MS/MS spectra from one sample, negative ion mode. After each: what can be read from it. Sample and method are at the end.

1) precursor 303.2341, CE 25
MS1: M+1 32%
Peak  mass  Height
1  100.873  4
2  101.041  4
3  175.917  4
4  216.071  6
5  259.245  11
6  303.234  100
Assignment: Ion formula C20H31O2-; adduct and structure open. Possibly formed in the source. Confidence 0.92. Retention 624 s.
Peak assignments: 303.234: C20H31O2- (precursor); 259.245: C19H31- loss of CO2; 101.041: C8H5-

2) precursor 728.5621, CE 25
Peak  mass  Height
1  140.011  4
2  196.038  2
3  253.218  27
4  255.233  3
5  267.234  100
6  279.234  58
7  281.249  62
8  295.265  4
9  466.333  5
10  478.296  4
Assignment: Likely formula C41H80NO7P ([M-H]-, ion C41H79NO7P-). Confidence 0.96. Retention 624 s.
Peak assignments: 478.296: C23H45NO7P-; 466.333: C23H49NO6P-; 281.249: C18H33O2-; 279.234: C18H31O2-; 267.234: C17H31O2-; 253.218: C16H29O2-

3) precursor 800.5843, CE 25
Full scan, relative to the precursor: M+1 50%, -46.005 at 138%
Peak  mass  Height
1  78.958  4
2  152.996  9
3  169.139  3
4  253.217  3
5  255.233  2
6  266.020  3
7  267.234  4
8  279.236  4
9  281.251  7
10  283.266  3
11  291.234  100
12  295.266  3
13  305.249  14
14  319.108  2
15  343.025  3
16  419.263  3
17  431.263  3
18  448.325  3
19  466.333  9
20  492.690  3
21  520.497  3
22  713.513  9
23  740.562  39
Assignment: Ion formula C44H83NO9P-; adduct and structure open. Class: Glycerophospholipids. Confidence 0.98. Retention 626 s.
Peak assignments: 740.562: C42H79NO7P- loss of C2H4O2; 713.513: C40H74O8P- loss of C4H9NO; 305.249: C20H33O2-; 291.234: C19H31O2-; 152.996: C3H6O5P-

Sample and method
Source: Homo sapiens
Instrument: ABI Sciex 6600 TripleTOF
Sample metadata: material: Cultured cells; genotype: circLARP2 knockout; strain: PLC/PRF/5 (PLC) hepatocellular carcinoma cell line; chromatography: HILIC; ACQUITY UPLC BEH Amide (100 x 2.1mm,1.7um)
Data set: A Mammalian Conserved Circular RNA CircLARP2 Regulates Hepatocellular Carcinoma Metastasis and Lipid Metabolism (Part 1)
